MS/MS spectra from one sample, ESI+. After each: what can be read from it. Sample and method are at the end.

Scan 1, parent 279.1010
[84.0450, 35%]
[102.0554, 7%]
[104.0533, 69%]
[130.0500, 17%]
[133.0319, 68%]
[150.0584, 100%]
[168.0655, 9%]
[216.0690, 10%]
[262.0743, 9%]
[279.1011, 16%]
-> [M+H]+, C10H18N2O5S, OC(=O)C(CCSC)NC(=O)CCC(N)C(=O)O, gamma-Glutamylmethionine [level 2]. Belongs to Carboxylic acids and derivatives. Retention time: 0.7 min.
Annotated peaks: 84.0450: C4H6NO+ (C6H13NO4S lost); 102.0554: C4H8NO2+ (*CCC(N)C(=O)O); 104.0533: C4H10NS+ (C6H9NO5 lost); 130.0500: C5H8NO3+ (*C(=O)CCC(N)C(=O)O); 133.0319: C5H9O2S+ (*C(CCSC)C(=O)O); 150.0584: C5H12NO2S+ (*NC(CCSC)C(=O)O); 168.0655: C8H10NO3+ (C2H9NO2S lost); 216.0690: C9H14NO3S+ (CH5NO2 lost); 262.0743: C10H16NO5S+ (NH3 lost); 279.1011: C10H19N2O5S+ precursor

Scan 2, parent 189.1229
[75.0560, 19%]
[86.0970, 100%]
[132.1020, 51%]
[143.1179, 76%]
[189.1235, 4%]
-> Composition C8H17N2O3+; not identified further. Likely class: Carboxylic acids and derivatives. (p = 1.00). Retention time: 0.7 min.
Annotated peaks: 75.0560: C2H7N2O+ (C6H10O2 lost); 86.0970: C5H12N+ (C3H5NO3 lost); 132.1020: C6H14NO2+ (C2H3NO lost); 143.1179: C7H15N2O+ (CH2O2 lost); 189.1235: C8H17N2O3+ precursor

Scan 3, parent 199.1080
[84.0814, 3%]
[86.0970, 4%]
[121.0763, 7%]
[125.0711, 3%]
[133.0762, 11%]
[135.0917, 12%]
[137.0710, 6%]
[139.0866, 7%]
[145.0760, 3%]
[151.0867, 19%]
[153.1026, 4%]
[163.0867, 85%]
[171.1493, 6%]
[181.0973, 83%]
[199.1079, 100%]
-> Likely formula C9H14N2O3 ([M+H]+, ion C9H15N2O3+). Likely class: Diazines. (p = 0.96). Retention time: 0.8 min.
Structure candidates for C9H14N2O3 [M+H]+, most likely first: 2-Methyl-3-(2',3',4'-trihydroxybutyl)pyrazine, Cc1nccnc1CC(O)C(O)CO: 26%; 4-(6-methylpyrazin-2-yl)butane-1,2,3-triol, Cc1cncc(CC(O)C(O)CO)n1: 22%; none of these: 52%
Annotated peaks: 86.0970: C5H12N+ (C4H3NO3 lost); 121.0763: C7H9N2+ (C2H6O3 lost); 133.0762: C8H9N2+ (CH6O3 lost); 135.0917: C8H11N2+ (CH2O2 + H2O lost); 137.0710: C7H9N2O+ (C2H6O2 lost); 139.0866: C7H11N2O+ (C2H4O2 lost); 151.0867: C8H11N2O+ (CH4O2 lost); 153.1026: C8H13N2O+ (CH2O2 lost); 163.0867: C9H11N2O+ (2 H2O lost); 181.0973: C9H13N2O2+ (H2O lost); 199.1079: C9H15N2O3+ precursor

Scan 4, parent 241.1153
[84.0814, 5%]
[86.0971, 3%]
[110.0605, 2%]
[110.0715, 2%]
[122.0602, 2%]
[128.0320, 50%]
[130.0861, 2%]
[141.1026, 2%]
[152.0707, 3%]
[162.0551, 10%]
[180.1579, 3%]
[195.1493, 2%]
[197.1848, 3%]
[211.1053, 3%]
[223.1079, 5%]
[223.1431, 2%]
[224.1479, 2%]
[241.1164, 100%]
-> Likely formula C9H18N2O4 ([M+Na]+, ion C9H18N2NaO4+). Likely class: Carboxylic acids and derivatives. (p = 0.97). Retention time: 0.7 min.
Annotated peaks: 84.0814: C5H10N+ (C4H8NNaO4 lost); 86.0971: C5H12N+ (C4H6NNaO4 lost); 128.0320: C3H7NNaO3+ (C6H11NO lost); 152.0707: C8H10NO2+ (CH8NNaO2 lost); 211.1053: C8H16N2NaO3+ (CH2O lost); 241.1164: C9H18N2NaO4+ precursor

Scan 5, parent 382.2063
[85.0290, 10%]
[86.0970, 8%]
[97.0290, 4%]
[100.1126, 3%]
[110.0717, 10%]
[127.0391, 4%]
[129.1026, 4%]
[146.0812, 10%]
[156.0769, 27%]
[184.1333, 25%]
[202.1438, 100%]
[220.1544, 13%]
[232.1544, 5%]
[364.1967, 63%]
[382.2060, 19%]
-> Likely formula C16H31NO9 ([M+H]+, ion C16H32NO9+). Likely class: Organooxygen compounds. (p = 0.93). Retention time: 0.7 min.
Annotated peaks: 85.0290: C4H5O2+; 86.0970: C5H12N+; 146.0812: C6H12NO3+; 184.1333: C10H18NO2+ (C6H14O7 lost); 202.1438: C10H20NO3+ (C6H12O6 lost); 220.1544: C10H22NO4+ (C6H10O5 lost); 232.1544: C11H22NO4+ (C5H10O5 lost); 364.1967: C16H30NO8+ (H2O lost); 382.2060: C16H32NO9+ precursor

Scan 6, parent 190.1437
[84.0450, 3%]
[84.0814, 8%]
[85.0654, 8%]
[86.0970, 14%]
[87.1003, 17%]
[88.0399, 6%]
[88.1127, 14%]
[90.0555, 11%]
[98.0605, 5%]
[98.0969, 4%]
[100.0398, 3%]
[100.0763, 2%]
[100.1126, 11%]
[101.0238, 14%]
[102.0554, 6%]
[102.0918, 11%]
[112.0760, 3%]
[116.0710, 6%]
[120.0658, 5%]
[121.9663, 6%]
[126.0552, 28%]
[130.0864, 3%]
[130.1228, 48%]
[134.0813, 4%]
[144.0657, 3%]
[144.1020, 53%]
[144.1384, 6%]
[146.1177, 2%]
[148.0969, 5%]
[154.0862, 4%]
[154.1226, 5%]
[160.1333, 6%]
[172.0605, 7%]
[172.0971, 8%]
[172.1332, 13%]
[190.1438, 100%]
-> Likely formula C9H19NO3 ([M+H]+, ion C9H20NO3+). (p = 0.97). Retention time: 0.6 min.
Annotated peaks: 84.0450: C4H6NO+ (C5H14O2 lost); 84.0814: C5H10N+ (C4H10O3 lost); 85.0654: C5H9O+ (C4H11NO2 lost); 86.0970: C5H12N+ (C4H8O3 lost); 88.0399: C3H6NO2+ (C6H14O lost); 88.1127: C5H14N+ (C4H6O3 lost); 90.0555: C3H8NO2+ (C6H12O lost); 98.0605: C5H8NO+ (C4H12O2 lost); 98.0969: C6H12N+ (C3H8O3 lost); 100.0398: C4H6NO2+ (C5H14O lost); 100.0763: C5H10NO+ (C4H10O2 lost); 100.1126: C6H14N+ (C3H6O3 lost); 101.0238: C4H5O3+ (C5H15N lost); 102.0554: C4H8NO2+ (C5H12O lost); 102.0918: C5H12NO+ (C4H8O2 lost); 112.0760: C6H10NO+ (C3H10O2 lost); 116.0710: C5H10NO2+ (C4H10O lost); 120.0658: C4H10NO3+ (C5H10 lost); 130.0864: C6H12NO2+ (C3H8O lost); 130.1228: C7H16NO+ (C2H4O2 lost); 134.0813: C5H12NO3+ (C4H8 lost); 144.1020: C7H14NO2+ (C2H6O lost); 144.1384: C8H18NO+ (CH2O2 lost); 146.1177: C7H16NO2+ (C2H4O lost); 148.0969: C6H14NO3+ (C3H6 lost); 154.1226: C9H16NO+ (2 H2O lost); 160.1333: C8H18NO2+ (CH2O lost); 172.1332: C9H18NO2+ (H2O lost); 190.1438: C9H20NO3+ precursor

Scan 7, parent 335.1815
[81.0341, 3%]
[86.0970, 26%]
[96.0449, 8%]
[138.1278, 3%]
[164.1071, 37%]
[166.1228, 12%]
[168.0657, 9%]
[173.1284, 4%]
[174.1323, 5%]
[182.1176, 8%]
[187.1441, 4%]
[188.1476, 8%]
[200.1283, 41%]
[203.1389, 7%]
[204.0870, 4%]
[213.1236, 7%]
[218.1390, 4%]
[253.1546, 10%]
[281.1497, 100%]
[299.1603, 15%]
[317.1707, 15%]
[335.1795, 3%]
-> Likely formula C14H26N2O7 ([M+H]+, ion C14H27N2O7+). (p = 0.94). Retention time: 0.8 min.
Annotated peaks: 86.0970: C5H12N+; 96.0449: C5H6NO+; 164.1071: C10H14NO+ (C4H13NO6 lost); 166.1228: C10H16NO+ (C4H11NO6 lost); 168.0657: C8H10NO3+ (C6H17NO4 lost); 173.1284: C8H17N2O2+ (C6H10O5 lost); 182.1176: C10H16NO2+ (C4H11NO5 lost); 187.1441: C9H19N2O2+ (C5H8O5 lost); 200.1283: C10H18NO3+ (C4H9NO4 lost); 203.1389: C9H19N2O3+ (C5H8O4 lost); 213.1236: C10H17N2O3+ (C4H10O4 lost); 253.1546: C13H21N2O3+ (CH6O4 lost); 281.1497: C14H21N2O4+ (3 H2O lost); 299.1603: C14H23N2O5+ (2 H2O lost); 317.1707: C14H25N2O6+ (H2O lost); 335.1795: C14H27N2O7+ precursor

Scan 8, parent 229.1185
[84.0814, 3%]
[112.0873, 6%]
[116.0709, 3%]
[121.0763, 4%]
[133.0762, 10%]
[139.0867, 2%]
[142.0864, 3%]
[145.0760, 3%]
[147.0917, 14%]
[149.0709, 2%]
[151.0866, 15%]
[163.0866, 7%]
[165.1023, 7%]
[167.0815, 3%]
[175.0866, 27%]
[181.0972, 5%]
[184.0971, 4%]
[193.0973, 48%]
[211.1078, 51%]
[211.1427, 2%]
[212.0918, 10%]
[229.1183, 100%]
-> Composition C10H17N2O4+; not identified further. Likely class: Diazines. (p = 1.00). Retention time: 0.6 min.
Annotated peaks: 84.0814: C5H10N+ (C5H7NO4 lost); 116.0709: C5H10NO2+ (C5H7NO2 lost); 121.0763: C7H9N2+ (C3H8O4 lost); 133.0762: C8H9N2+ (C2H8O4 lost); 142.0864: C7H12NO2+ (C3H5NO2 lost); 145.0760: C9H9N2+ (CH8O4 lost); 147.0917: C9H11N2+ (CH6O4 lost); 151.0866: C8H11N2O+ (C2H6O3 lost); 163.0866: C9H11N2O+ (CH6O3 lost); 165.1023: C9H13N2O+ (CH2O2 + H2O lost); 167.0815: C8H11N2O2+ (C2H6O2 lost); 175.0866: C10H11N2O+ (3 H2O lost); 181.0972: C9H13N2O2+ (CH4O2 lost); 184.0971: C9H14NO3+ (CH3NO lost); 193.0973: C10H13N2O2+ (2 H2O lost); 211.1078: C10H15N2O3+ (H2O lost); 212.0918: C10H14NO4+ (NH3 lost); 229.1183: C10H17N2O4+ precursor

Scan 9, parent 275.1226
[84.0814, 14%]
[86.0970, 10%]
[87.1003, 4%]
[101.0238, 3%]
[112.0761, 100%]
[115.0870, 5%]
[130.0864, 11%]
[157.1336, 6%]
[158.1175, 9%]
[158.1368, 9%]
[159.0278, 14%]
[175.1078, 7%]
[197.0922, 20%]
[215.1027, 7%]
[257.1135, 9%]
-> Likely formula C11H18N2O6 ([M+H]+, ion C11H19N2O6+). Likely class: Carboxylic acids and derivatives. (p = 0.95). Retention time: 0.7 min.
Structure candidates for C11H18N2O6 [M+H]+, most likely first: CC(=O)NCCCC(NC(=O)CCC(=O)O)C(=O)O (in silico): 16%; CC(=O)NC(CCCNC(=O)CCC(=O)O)C(=O)O (in silico): 5%; none of these: 79%
Annotated peaks: 84.0814: C5H10N+ (C6H9NO6 lost); 86.0970: C5H12N+ (C6H7NO6 lost); 112.0761: C6H10NO+ (C5H9NO5 lost); 115.0870: C5H11N2O+ (C6H8O5 lost); 130.0864: C6H12NO2+ (C5H7NO4 lost); 157.1336: C8H17N2O+ (C3H2O5 lost); 158.1175: C8H16NO2+ (C3H3NO4 lost); 175.1078: C7H15N2O3+ (C4H4O3 lost); 197.0922: C9H13N2O3+ (C2H6O3 lost); 215.1027: C9H15N2O4+ (C2H4O2 lost); 257.1135: C11H17N2O5+ (H2O lost)

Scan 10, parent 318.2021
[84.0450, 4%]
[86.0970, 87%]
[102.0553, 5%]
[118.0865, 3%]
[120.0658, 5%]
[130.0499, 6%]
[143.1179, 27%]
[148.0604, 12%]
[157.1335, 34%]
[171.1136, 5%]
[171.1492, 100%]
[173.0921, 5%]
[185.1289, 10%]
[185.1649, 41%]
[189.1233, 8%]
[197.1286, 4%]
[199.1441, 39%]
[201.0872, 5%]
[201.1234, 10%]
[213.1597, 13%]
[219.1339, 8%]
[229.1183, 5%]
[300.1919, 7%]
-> Likely formula C14H27N3O5 ([M+H]+, ion C14H28N3O5+). (p = 0.98). Retention time: 0.7 min.
Annotated peaks: 86.0970: C5H12N+; 102.0553: C4H8NO2+; 120.0658: C4H10NO3+ (C10H18N2O2 lost); 130.0499: C5H8NO3+ (C9H20N2O2 lost); 143.1179: C7H15N2O+ (C7H13NO4 lost); 148.0604: C5H10NO4+ (C9H18N2O lost); 157.1335: C8H17N2O+ (C6H11NO4 lost); 171.1136: C8H15N2O2+ (C6H13NO3 lost); 171.1492: C9H19N2O+ (C5H9NO4 lost); 173.0921: C7H13N2O3+ (C7H15NO2 lost); 185.1289: C9H17N2O2+ (C5H11NO3 lost); 185.1649: C10H21N2O+ (C4H7NO4 lost); 189.1233: C8H17N2O3+ (C6H11NO2 lost); 199.1441: C10H19N2O2+ (C4H9NO3 lost); 201.0872: C8H13N2O4+ (C6H15NO lost); 201.1234: C9H17N2O3+ (C5H11NO2 lost); 213.1597: C11H21N2O2+ (C3H7NO3 lost); 219.1339: C9H19N2O4+ (C5H9NO lost); 229.1183: C10H17N2O4+ (C4H11NO lost); 300.1919: C14H26N3O4+ (H2O lost)

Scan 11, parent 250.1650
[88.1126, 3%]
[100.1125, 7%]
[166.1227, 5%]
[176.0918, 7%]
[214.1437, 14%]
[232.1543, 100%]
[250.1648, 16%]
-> Likely formula C11H23NO5 ([M+H]+, ion C11H24NO5+). Likely class: Organooxygen compounds. (p = 0.99). Retention time: 0.6 min.
Structure candidates for C11H23NO5 [M+H]+, most likely first: 3,4,5,6-tetrahydroxy-2-(pentylamino)hexanal, CCCCCNC(C=O)C(O)C(O)C(O)CO: 9%; CC(C)CCNCC1OC(O)(CO)C(O)C1O: 4%; CC(C)CCNC(C=O)C(O)C(O)C(O)CO (in silico): 3%; none of these: 84%
Annotated peaks: 100.1125: C6H14N+ (C5H10O5 lost); 166.1227: C10H16NO+ (CH8O4 lost); 176.0918: C7H14NO4+ (C4H10O lost); 214.1437: C11H20NO3+ (2 H2O lost); 232.1543: C11H22NO4+ (H2O lost); 250.1648: C11H24NO5+ precursor

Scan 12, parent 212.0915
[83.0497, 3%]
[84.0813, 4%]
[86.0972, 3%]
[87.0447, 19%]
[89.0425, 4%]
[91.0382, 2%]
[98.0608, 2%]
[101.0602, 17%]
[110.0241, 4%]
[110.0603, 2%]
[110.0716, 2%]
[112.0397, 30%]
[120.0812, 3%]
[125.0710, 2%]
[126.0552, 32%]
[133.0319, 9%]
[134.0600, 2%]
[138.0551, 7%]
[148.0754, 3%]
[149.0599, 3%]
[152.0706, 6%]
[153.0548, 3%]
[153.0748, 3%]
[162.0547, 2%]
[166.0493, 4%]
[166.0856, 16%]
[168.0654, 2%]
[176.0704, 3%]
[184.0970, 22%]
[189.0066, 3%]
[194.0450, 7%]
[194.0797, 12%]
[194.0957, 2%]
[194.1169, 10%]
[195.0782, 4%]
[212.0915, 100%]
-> Composition C10H14NO4+; not identified further. (p = 0.99). Retention time: 0.6 min.
Annotated peaks: 83.0497: C5H7O+ (C5H7NO3 lost); 84.0813: C5H10N+ (C5H4O4 lost); 87.0447: C4H7O2+ (C6H7NO2 lost); 91.0382: C3H7O3+ (C7H7NO lost); 98.0608: C5H8NO+ (C5H6O3 lost); 101.0602: C5H9O2+ (C5H5NO2 lost); 110.0241: C5H4NO2+ (C5H10O2 lost); 110.0603: C6H8NO+ (C4H6O3 lost); 112.0397: C5H6NO2+ (C5H8O2 lost); 120.0812: C8H10N+ (C2H4O4 lost); 126.0552: C6H8NO2+ (C4H6O2 lost); 134.0600: C8H8NO+ (C2H6O3 lost); 138.0551: C7H8NO2+ (C3H6O2 lost); 148.0754: C9H10NO+ (CH2O2 + H2O lost); 149.0599: C9H9O2+ (CH5NO2 lost); 152.0706: C8H10NO2+ (C2H4O2 lost); 153.0548: C8H9O3+ (C2H5NO lost); 162.0547: C9H8NO2+ (CH6O2 lost); 166.0493: C8H8NO3+ (C2H6O lost); 166.0856: C9H12NO2+ (CH2O2 lost); 168.0654: C8H10NO3+ (C2H4O lost); 176.0704: C10H10NO2+ (2 H2O lost); 184.0970: C9H14NO3+ (CO lost); 212.0915: C10H14NO4+ precursor

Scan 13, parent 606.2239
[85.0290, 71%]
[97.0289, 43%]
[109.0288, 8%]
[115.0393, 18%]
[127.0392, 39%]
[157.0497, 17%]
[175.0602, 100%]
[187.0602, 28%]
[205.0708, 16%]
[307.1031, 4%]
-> Likely formula C22H36O18 ([M+NH4]+, ion C22H40NO18+). Likely class: Organooxygen compounds. (p = 0.96). Retention time: 0.6 min.
Annotated peaks: 85.0290: C4H5O2+; 97.0289: C5H5O2+; 109.0288: C6H5O2+; 115.0393: C5H7O3+; 127.0392: C6H7O3+; 157.0497: C7H9O4+; 175.0602: C7H11O5+; 187.0602: C8H11O5+; 205.0708: C8H13O6+; 307.1031: C12H19O9+

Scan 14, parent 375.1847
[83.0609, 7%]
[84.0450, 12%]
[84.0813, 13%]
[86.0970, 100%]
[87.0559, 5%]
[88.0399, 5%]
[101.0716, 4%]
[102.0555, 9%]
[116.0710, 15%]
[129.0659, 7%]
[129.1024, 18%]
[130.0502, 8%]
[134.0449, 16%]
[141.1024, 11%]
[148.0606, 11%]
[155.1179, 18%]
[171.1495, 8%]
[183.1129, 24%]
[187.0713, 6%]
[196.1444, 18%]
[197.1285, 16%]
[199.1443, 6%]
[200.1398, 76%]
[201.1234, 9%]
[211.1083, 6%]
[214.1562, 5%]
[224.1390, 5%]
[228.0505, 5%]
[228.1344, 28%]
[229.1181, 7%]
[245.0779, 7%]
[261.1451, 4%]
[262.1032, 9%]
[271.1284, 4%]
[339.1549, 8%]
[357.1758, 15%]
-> Likely formula C15H26N4O7 ([M+H]+, ion C15H27N4O7+). (p = 0.97). Retention time: 0.7 min.
Annotated peaks: 83.0609: C4H7N2+; 84.0450: C4H6NO+; 84.0813: C5H10N+; 86.0970: C5H12N+; 87.0559: C3H7N2O+; 88.0399: C3H6NO2+; 101.0716: C4H9N2O+; 102.0555: C4H8NO2+; 116.0710: C5H10NO2+; 129.0659: C5H9N2O2+; 129.1024: C6H13N2O+; 130.0502: C5H8NO3+; 134.0449: C4H8NO4+; 141.1024: C7H13N2O+; 148.0606: C5H10NO4+; 155.1179: C8H15N2O+; 171.1495: C9H19N2O+; 183.1129: C9H15N2O2+ (C6H12N2O5 lost); 187.0713: C7H11N2O4+ (C8H16N2O3 lost); 196.1444: C10H18N3O+ (C5H9NO6 lost); 197.1285: C10H17N2O2+ (C5H10N2O5 lost); 199.1443: C10H19N2O2+ (C5H8N2O5 lost); 200.1398: C9H18N3O2+ (C6H9NO5 lost); 201.1234: C9H17N2O3+ (C6H10N2O4 lost); 211.1083: C10H15N2O3+ (C5H12N2O4 lost); 214.1562: C10H20N3O2+ (C5H7NO5 lost); 224.1390: C11H18N3O2+ (C4H9NO5 lost); 228.0505: C9H10NO6+ (C6H17N3O lost); 228.1344: C10H18N3O3+ (C5H9NO4 lost); 229.1181: C10H17N2O4+ (C5H10N2O3 lost); 245.0779: C9H13N2O6+ (C6H14N2O lost); 261.1451: C11H21N2O5+ (C4H6N2O2 lost); 262.1032: C9H16N3O6+ (C6H11NO lost); 271.1284: C12H19N2O5+ (C3H8N2O2 lost); 357.1758: C15H25N4O6+ (H2O lost)

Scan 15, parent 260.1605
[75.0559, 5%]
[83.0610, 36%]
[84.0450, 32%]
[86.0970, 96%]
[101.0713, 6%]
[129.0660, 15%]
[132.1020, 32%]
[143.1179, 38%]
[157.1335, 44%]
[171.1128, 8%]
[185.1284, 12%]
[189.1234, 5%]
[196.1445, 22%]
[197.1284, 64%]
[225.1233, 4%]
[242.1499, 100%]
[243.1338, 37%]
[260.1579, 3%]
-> Likely formula C11H21N3O4 ([M+H]+, ion C11H22N3O4+). Likely class: Carboxylic acids and derivatives. (p = 0.98). Retention time: 0.8 min.
Structure candidates for C11H21N3O4 [M+H]+, most likely first: Gln-Ile, CCC(C)C(NC(=O)C(N)CCC(N)=O)C(=O)O: 10%; Gln-Leu, CC(C)CC(NC(=O)C(N)CCC(N)=O)C(=O)O: 6%; none of these: 84%
Annotated peaks: 75.0559: C2H7N2O+ (C9H15NO3 lost); 83.0610: C4H7N2+ (C7H15NO4 lost); 84.0450: C4H6NO+ (C7H16N2O3 lost); 86.0970: C5H12N+ (C6H10N2O4 lost); 101.0713: C4H9N2O+ (C7H13NO3 lost); 129.0660: C5H9N2O2+ (C6H13NO2 lost); 132.1020: C6H14NO2+ (C5H8N2O2 lost); 143.1179: C7H15N2O+ (C4H7NO3 lost); 157.1335: C8H17N2O+ (C3H5NO3 lost); 171.1128: C8H15N2O2+ (C3H7NO2 lost); 185.1284: C9H17N2O2+ (C2H5NO2 lost); 189.1234: C8H17N2O3+ (C3H5NO lost); 196.1445: C10H18N3O+ (CH2O2 + H2O lost); 197.1284: C10H17N2O2+ (CH5NO2 lost); 225.1233: C11H17N2O3+ (H2O + NH3 lost); 242.1499: C11H20N3O3+ (H2O lost); 243.1338: C11H19N2O4+ (NH3 lost); 260.1579: C11H22N3O4+ precursor

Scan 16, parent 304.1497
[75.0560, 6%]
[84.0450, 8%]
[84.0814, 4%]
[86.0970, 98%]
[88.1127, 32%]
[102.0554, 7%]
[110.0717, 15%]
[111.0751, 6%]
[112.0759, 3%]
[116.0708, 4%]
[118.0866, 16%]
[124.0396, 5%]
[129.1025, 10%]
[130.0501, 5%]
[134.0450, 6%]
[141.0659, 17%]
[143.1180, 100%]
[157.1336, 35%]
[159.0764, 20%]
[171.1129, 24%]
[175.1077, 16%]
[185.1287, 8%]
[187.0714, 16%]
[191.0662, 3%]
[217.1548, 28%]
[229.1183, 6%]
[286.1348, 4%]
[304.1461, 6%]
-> Likely formula C12H21N3O6 ([M+H]+, ion C12H22N3O6+). (p = 0.94). Retention time: 0.6 min.
Structure candidates for C12H21N3O6 [M+H]+, most likely first: Gly-Ile-Asp, CCC(C)C(NC(=O)CN)C(=O)NC(CC(=O)O)C(=O)O: 9%; Gly-Leu-Asp, CC(C)CC(NC(=O)CN)C(=O)NC(CC(=O)O)C(=O)O: 4%; none of these: 87%
Annotated peaks: 75.0560: C2H7N2O+; 84.0450: C4H6NO+; 84.0814: C5H10N+; 86.0970: C5H12N+; 88.1127: C5H14N+; 102.0554: C4H8NO2+; 110.0717: C5H8N3+ (C7H14O6 lost); 118.0866: C5H12NO2+ (C7H10N2O4 lost); 124.0396: C6H6NO2+ (C6H16N2O4 lost); 129.1025: C6H13N2O+ (C6H9NO5 lost); 130.0501: C5H8NO3+ (C7H14N2O3 lost); 134.0450: C4H8NO4+ (C8H14N2O2 lost); 141.0659: C6H9N2O2+ (C6H13NO4 lost); 143.1180: C7H15N2O+ (C5H7NO5 lost); 157.1336: C8H17N2O+ (C4H5NO5 lost); 159.0764: C6H11N2O3+ (C6H11NO3 lost); 171.1129: C8H15N2O2+ (C4H7NO4 lost); 175.1077: C7H15N2O3+ (C5H7NO3 lost); 185.1287: C9H17N2O2+ (C3H5NO4 lost); 187.0714: C7H11N2O4+ (C5H11NO2 lost); 217.1548: C10H21N2O3+ (C2HNO3 lost); 229.1183: C10H17N2O4+ (C2H5NO2 lost)

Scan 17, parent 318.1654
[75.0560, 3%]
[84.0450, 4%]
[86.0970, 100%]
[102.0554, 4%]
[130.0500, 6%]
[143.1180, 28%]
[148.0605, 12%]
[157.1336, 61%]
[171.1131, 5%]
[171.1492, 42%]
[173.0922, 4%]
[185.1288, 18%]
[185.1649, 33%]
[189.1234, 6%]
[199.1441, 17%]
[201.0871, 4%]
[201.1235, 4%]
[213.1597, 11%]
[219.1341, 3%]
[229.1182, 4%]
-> Likely formula C13H23N3O6 ([M+H]+, ion C13H24N3O6+). Likely class: Polypeptides. (p = 0.99). Retention time: 0.7 min.
Annotated peaks: 86.0970: C5H12N+; 102.0554: C4H8NO2+; 130.0500: C5H8NO3+ (C8H16N2O3 lost); 143.1180: C7H15N2O+ (C6H9NO5 lost); 148.0605: C5H10NO4+ (C8H14N2O2 lost); 157.1336: C8H17N2O+ (C5H7NO5 lost); 171.1131: C8H15N2O2+ (C5H9NO4 lost); 171.1492: C9H19N2O+ (C4H5NO5 lost); 185.1288: C9H17N2O2+ (C4H7NO4 lost); 185.1649: C10H21N2O+ (C3H3NO5 lost); 189.1234: C8H17N2O3+ (C5H7NO3 lost); 199.1441: C10H19N2O2+ (C3H5NO4 lost); 213.1597: C11H21N2O2+ (C2H3NO4 lost); 229.1182: C10H17N2O4+ (C3H7NO2 lost)

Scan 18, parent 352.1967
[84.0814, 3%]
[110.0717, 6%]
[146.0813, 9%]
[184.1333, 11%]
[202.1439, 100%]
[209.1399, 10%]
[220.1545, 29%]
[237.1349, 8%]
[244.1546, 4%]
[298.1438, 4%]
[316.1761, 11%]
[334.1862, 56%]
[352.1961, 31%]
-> Likely formula C15H29NO8 ([M+H]+, ion C15H30NO8+). (p = 0.95). Retention time: 0.8 min.
Annotated peaks: 146.0813: C6H12NO3+; 184.1333: C10H18NO2+ (C5H12O6 lost); 202.1439: C10H20NO3+ (C5H10O5 lost); 209.1399: C9H21O5+ (C6H9NO3 lost); 220.1545: C10H22NO4+ (C5H8O4 lost); 237.1349: C10H21O6+ (C5H9NO2 lost); 244.1546: C12H22NO4+ (C3H8O4 lost); 316.1761: C15H26NO6+ (2 H2O lost); 334.1862: C15H28NO7+ (H2O lost); 352.1961: C15H30NO8+ precursor

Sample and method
Organism: Mus musculus
Mass spectrometer: Q Exactive
Study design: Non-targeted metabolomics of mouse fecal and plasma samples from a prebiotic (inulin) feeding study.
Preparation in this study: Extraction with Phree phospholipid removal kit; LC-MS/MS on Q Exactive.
Material: feces
Treatment: inulin prebiotic
Extract: Phree phospholipid removal kit
Dataset: Plasma and Fecal Samples
Accession: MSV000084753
